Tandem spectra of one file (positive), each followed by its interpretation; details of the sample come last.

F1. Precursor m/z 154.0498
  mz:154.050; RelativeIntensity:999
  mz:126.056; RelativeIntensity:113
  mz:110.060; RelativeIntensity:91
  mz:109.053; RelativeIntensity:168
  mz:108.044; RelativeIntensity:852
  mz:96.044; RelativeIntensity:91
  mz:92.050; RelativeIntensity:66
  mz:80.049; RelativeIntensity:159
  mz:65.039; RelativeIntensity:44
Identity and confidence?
Formula C7H7NO3, ion [M+H]+. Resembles 1-Methyl-6-oxo-1,6-dihydropyridine-3-carboxylic acid (Cn1cc(C(=O)O)ccc1=O) but not peak for peak; possibly an isomer. Retention time: 8.0 min.
Peaks:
- m/z 154.050 C7H8NO3+ precursor
- m/z 126.056 C6H8NO2+ (CO lost)
- m/z 110.060 C6H8NO+ (CO2 lost)
- m/z 109.053 C6H7NO+•
- m/z 108.044 C6H6NO+ (CH2O2 lost)
- m/z 96.044 C5H6NO+ (C2H2O2 lost)
- m/z 92.050 C6H6N+ (CH2O3 lost)
- m/z 80.049 C5H6N+ (C2H2O3 lost)
- m/z 65.039 C5H5+ (C2H3NO3 lost)

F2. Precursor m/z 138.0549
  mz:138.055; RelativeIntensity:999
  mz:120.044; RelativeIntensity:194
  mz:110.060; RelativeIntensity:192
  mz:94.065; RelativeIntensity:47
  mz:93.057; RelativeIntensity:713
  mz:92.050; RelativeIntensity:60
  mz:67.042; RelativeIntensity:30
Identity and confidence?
Level 2: 3-Pyridylacetic acid | C7H7NO2 | [M+H]+ | O=C(O)Cc1cccnc1. Belongs to Organoheterocyclic compounds / Pyridines and derivatives. Retention time: 7.9 min.
Peaks:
- m/z 138.055 C7H8NO2+ precursor
- m/z 120.044 C7H6NO+ (H2O lost)
- m/z 110.060 C6H8NO+ (CO lost)
- m/z 94.065 C6H8N+ (CO2 lost)
- m/z 93.057 C6H7N+•
- m/z 92.050 C6H6N+ (CH2O2 lost)

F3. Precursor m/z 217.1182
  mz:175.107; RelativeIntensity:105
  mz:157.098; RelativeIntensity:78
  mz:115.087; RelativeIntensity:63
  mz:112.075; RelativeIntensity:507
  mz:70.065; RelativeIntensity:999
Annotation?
Neutral formula C9H16N2O4 ([M+H]+); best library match 2,5-Bis(acetylamino)pentanoic acid, SMILES C(C)(=O)NCCCC(NC(C)=O)C(=O)O. Retention time: 7.8 min.
Peaks:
- m/z 175.107 C7H15N2O3+ (C2H2O lost)
- m/z 157.098 C7H13N2O2+ (C2H4O2 lost)
- m/z 115.087 C5H11N2O+ (C4H6O3 lost)
- m/z 112.075 C6H10NO+ (C3H7NO3 lost)
- m/z 70.065 C4H8N+ (C5H9NO4 lost)

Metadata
Species: Homo sapiens
MS platform: Q Exactive
Preparation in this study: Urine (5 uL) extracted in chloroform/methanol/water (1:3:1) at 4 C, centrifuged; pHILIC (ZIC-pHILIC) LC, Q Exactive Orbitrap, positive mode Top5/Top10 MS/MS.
Extract: chloroform/methanol/water (1:3:1)
Clinical group: resistant hypertension patients
Method: pHILIC, Q Exactive, positive mode MS/MS
Smoking: Smoker
Material: urine
Data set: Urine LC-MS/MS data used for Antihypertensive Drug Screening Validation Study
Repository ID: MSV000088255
